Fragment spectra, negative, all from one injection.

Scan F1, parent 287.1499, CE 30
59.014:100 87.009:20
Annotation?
Composition C14H23O6-; not identified further. (p = 0.96). It comes off at 0.2 min.
Peak assignments: 59.014 = C2H3O2-; 87.009 = C3H3O3-

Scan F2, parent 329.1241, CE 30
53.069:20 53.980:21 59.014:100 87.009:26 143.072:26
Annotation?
Composition C15H21O8-; not identified further. (p = 0.90). It comes off at 0.4 min.
Peak assignments: 59.014 = C2H3O2-; 87.009 = C3H3O3-; 143.072 = C7H11O3-

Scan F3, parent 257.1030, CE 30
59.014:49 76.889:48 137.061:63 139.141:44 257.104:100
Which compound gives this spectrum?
Composition C12H17O6-; not identified further. (p = 0.91). It comes off at 0.3 min.
Peak assignments: 59.014 = C2H3O2-; 137.061 = C8H9O2-; 257.104 = precursor
Possible structures for C12H18O6 [M-H]- (probability): 5,6-diacetyloxyoct-7-enoic acid, C=CC(OC(C)=O)C(CCCC(=O)O)OC(C)=O (9%); CC(=O)OCC1OC(O)CC2(CC2)C1OC(C)=O (6%); 1-cyclohexa-2,4-dien-1-ylidenehexane-1,2,3,4,5,6-hexol, OCC(O)C(O)C(O)C(O)C(O)=C1C=CC=CC1 (4%); 3,5-diacetyloxy-4-methylcyclohexane-1-carboxylic acid, CC(=O)OC1CC(C(=O)O)CC(OC(C)=O)C1C (3%); something else (78%)

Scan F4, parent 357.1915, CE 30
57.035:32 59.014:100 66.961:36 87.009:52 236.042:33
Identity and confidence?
Composition C18H29O7-; not identified further. (p = 0.92). It comes off at 0.4 min.
Peak assignments: 57.035 = C3H5O-; 59.014 = C2H3O2-; 87.009 = C3H3O3-

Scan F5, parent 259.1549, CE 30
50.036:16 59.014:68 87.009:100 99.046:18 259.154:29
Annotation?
Composition C13H23O5-; not identified further. (p = 1.00). It comes off at 0.4 min.
Peak assignments: 59.014 = C2H3O2-; 87.009 = C3H3O3-; 99.046 = C5H7O2-; 259.154 = precursor

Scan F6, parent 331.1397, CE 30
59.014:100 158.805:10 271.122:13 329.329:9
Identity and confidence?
Composition C15H23O8-; not identified further. (p = 0.91). It comes off at 0.2 min.
Peak assignments: 59.014 = C2H3O2-

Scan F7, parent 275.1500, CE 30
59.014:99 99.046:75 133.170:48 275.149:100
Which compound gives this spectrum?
Composition C13H23O6-; not identified further. (p = 0.93). It comes off at 0.3 min.
Peak assignments: 59.014 = C2H3O2-; 99.046 = C5H7O2-; 275.149 = precursor

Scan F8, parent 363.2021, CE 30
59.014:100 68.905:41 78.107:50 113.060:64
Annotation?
Composition C17H31O8-; not identified further. (p = 0.94). It comes off at 0.2 min.
Peak assignments: 59.014 = C2H3O2-; 113.060 = C6H9O2-

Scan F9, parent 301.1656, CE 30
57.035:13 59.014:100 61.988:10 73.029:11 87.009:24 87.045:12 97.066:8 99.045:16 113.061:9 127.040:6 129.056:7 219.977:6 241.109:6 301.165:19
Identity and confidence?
Composition C15H25O6-; not identified further. (p = 0.99). It comes off at 0.4 min.
Peak assignments: 57.035 = C3H5O-; 59.014 = C2H3O2-; 73.029 = C3H5O2-; 87.009 = C3H3O3-; 87.045 = C4H7O2-; 97.066 = C6H9O-; 99.045 = C5H7O2-; 113.061 = C6H9O2-; 127.040 = C6H7O3-; 129.056 = C6H9O3-; 241.109 = C12H17O5- (loss of C3H8O); 301.165 = precursor

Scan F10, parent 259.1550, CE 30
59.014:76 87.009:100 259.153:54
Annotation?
Composition C13H23O5-; not identified further. (p = 0.99). It comes off at 0.3 min.
Peak assignments: 59.014 = C2H3O2-; 87.009 = C3H3O3-; 259.153 = precursor

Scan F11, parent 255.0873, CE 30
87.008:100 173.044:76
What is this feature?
Composition C12H15O6-; not identified further. (p = 0.97). It comes off at 0.2 min.
Peak assignments: 87.008 = C3H3O3-

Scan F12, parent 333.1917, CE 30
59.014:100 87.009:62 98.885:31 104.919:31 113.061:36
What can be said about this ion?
Composition C16H29O7-; not identified further. (p = 0.97). It comes off at 0.2 min.
Peak assignments: 59.014 = C2H3O2-; 87.009 = C3H3O3-; 113.061 = C6H9O2-

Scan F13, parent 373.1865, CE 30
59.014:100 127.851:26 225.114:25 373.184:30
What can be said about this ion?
Composition C18H29O8-; not identified further. (p = 0.90). It comes off at 0.2 min.
Peak assignments: 59.014 = C2H3O2-; 225.114 = C12H17O4-; 373.184 = precursor

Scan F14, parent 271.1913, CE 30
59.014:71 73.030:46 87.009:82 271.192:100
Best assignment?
Composition C15H27O4-; not identified further. (p = 0.99). It comes off at 0.2 min.
Peak assignments: 59.014 = C2H3O2-; 73.030 = C3H5O2-; 87.009 = C3H3O3-; 271.192 = precursor

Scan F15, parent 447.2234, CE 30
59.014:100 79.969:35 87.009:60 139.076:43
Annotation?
Composition C21H35O10-; not identified further. (p = 0.91). It comes off at 0.3 min.
Peak assignments: 59.014 = C2H3O2-; 87.009 = C3H3O3-; 139.076 = C8H11O2-

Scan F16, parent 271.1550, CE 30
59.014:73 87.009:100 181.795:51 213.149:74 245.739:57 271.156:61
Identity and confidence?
Composition C14H23O5-; not identified further. (p = 0.90). It comes off at 0.2 min.
Peak assignments: 59.014 = C2H3O2-; 87.009 = C3H3O3-; 213.149 = C12H21O3- (loss of C2H2O2); 271.156 = precursor

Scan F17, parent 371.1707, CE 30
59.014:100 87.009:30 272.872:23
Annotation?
Composition C18H27O8-; not identified further. (p = 0.96). It comes off at 0.4 min.
Peak assignments: 59.014 = C2H3O2-; 87.009 = C3H3O3-

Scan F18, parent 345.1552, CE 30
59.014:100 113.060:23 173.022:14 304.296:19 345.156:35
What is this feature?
Composition C16H25O8-; not identified further. (p = 0.97). It comes off at 0.3 min.
Peak assignments: 59.014 = C2H3O2-; 113.060 = C6H9O2-; 345.156 = precursor

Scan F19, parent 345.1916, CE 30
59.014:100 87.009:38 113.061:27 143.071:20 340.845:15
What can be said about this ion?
Composition C17H29O7-; not identified further. (p = 0.97). It comes off at 0.2 min.
Peak assignments: 59.014 = C2H3O2-; 87.009 = C3H3O3-; 113.061 = C6H9O2-; 143.071 = C7H11O3-

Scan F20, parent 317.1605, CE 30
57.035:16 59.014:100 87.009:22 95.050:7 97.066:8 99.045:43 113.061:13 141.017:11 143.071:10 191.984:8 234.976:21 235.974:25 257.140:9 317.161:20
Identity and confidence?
Tentative composition C15H25O7-. (p = 0.84). It comes off at 0.3 min.
Peak assignments: 57.035 = C3H5O-; 59.014 = C2H3O2-; 87.009 = C3H3O3-; 95.050 = C6H7O-; 97.066 = C6H9O-; 99.045 = C5H7O2-; 113.061 = C6H9O2-; 143.071 = C7H11O3-; 257.140 = C13H21O5- (loss of C2H4O2); 317.161 = precursor

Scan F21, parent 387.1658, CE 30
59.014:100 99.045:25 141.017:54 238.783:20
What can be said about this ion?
Composition C18H27O9-; not identified further. (p = 0.90). It comes off at 0.4 min.
Peak assignments: 59.014 = C2H3O2-; 99.045 = C5H7O2-

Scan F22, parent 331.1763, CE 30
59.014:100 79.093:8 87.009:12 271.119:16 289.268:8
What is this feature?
Composition C16H27O7-; not identified further. (p = 0.98). It comes off at 0.3 min.
Peak assignments: 59.014 = C2H3O2-; 87.009 = C3H3O3-; 271.119 = C13H19O6- (loss of C3H8O)

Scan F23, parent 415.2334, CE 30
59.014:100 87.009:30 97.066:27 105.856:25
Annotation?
Composition C21H35O8-; not identified further. (p = 0.91). It comes off at 0.2 min.
Peak assignments: 59.014 = C2H3O2-; 87.009 = C3H3O3-; 97.066 = C6H9O-

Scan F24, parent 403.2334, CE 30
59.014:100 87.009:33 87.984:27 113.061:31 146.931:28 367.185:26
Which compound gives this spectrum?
Composition C20H35O8-; not identified further. (p = 0.97). It comes off at 0.3 min.
Peak assignments: 59.014 = C2H3O2-; 87.009 = C3H3O3-; 113.061 = C6H9O2-

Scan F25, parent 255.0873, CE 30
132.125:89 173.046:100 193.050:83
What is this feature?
Composition C12H15O6-; not identified further. (p = 0.94). It comes off at 0.3 min.
Peak assignments: 173.046 = C7H9O5- (loss of C5H6O); 193.050 = C10H9O4- (loss of C2H6O2)

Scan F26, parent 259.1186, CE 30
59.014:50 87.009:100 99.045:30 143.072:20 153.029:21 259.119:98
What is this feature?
Composition C12H19O6-; not identified further. (p = 1.00). It comes off at 0.2 min.
Peak assignments: 59.014 = C2H3O2-; 87.009 = C3H3O3-; 99.045 = C5H7O2-; 143.072 = C7H11O3-; 259.119 = precursor

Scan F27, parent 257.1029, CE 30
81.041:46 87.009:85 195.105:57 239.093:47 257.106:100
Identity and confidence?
Composition C12H17O6-; not identified further. (p = 0.96). It comes off at 0.2 min.
Peak assignments: 87.009 = C3H3O3-; 239.093 = C12H15O5- (loss of H2O); 257.106 = precursor
Possible structures for C12H18O6 [M-H]- (probability): 2-(2-carboxy-2-methylcyclopentyl)pentanedioic acid, CC1(C(=O)O)CCCC1C(CCC(=O)O)C(=O)O (15%); CC(=O)CCC1(C(C)C)C=CC(O)(C(=O)O)OO1 (in silico) (7%); 2-(1-carboxycycloheptyl)butanedioic acid, O=C(O)CC(C(=O)O)C1(C(=O)O)CCCCCC1 (4%); something else (74%)

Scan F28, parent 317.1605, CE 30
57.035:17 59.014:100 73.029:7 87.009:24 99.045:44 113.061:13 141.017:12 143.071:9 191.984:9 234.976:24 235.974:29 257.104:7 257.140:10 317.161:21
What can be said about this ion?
Tentative composition C15H25O7-. (p = 0.84). It comes off at 0.4 min.
Peak assignments: 57.035 = C3H5O-; 59.014 = C2H3O2-; 73.029 = C3H5O2-; 87.009 = C3H3O3-; 99.045 = C5H7O2-; 113.061 = C6H9O2-; 143.071 = C7H11O3-; 257.104 = C12H17O6- (loss of C3H8O); 257.140 = C13H21O5- (loss of C2H4O2); 317.161 = precursor

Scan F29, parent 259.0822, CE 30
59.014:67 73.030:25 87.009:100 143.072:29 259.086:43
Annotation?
Composition C11H15O7-; not identified further. (p = 0.99). It comes off at 0.3 min.
Peak assignments: 59.014 = C2H3O2-; 73.030 = C3H5O2-; 87.009 = C3H3O3-; 143.072 = C7H11O3-

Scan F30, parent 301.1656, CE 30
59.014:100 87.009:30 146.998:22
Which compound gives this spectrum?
Composition C15H25O6-; not identified further. (p = 0.91). It comes off at 0.2 min.
Peak assignments: 59.014 = C2H3O2-; 87.009 = C3H3O3-

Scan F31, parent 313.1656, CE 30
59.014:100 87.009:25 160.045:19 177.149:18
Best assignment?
Composition C16H25O6-; not identified further. (p = 0.90). It comes off at 0.3 min.
Peak assignments: 59.014 = C2H3O2-; 87.009 = C3H3O3-; 177.149 = C9H21O3-

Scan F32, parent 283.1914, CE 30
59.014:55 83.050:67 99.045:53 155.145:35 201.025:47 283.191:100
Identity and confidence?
Composition C16H27O4-; not identified further. (p = 0.97). It comes off at 0.2 min.
Peak assignments: 59.014 = C2H3O2-; 83.050 = C5H7O-; 99.045 = C5H7O2-; 155.145 = C10H19O-; 283.191 = precursor

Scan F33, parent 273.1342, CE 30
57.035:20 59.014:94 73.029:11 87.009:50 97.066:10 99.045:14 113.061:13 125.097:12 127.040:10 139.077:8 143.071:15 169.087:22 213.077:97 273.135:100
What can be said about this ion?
Composition C13H21O6-; not identified further. (p = 1.00). It comes off at 0.2 min.
Peak assignments: 57.035 = C3H5O-; 59.014 = C2H3O2-; 73.029 = C3H5O2-; 87.009 = C3H3O3-; 97.066 = C6H9O-; 99.045 = C5H7O2-; 113.061 = C6H9O2-; 125.097 = C8H13O-; 127.040 = C6H7O3-; 139.077 = C8H11O2-; 143.071 = C7H11O3-; 169.087 = C9H13O3-; 213.077 = C10H13O5- (loss of C3H8O); 273.135 = precursor

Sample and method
Species: Caenorhabditis elegans
Instrument: Thermo Orbitrap ID-X Tribrid
Preparation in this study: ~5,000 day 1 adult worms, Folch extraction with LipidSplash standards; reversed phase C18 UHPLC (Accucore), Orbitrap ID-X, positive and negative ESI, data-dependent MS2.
This injection: medium: NGM plates with OP50, 51 mM NaCl; material: whole worms (day 1 adults); genotype: wild type; method: negative mode lipidomics, C18; time: day 1 adult
Data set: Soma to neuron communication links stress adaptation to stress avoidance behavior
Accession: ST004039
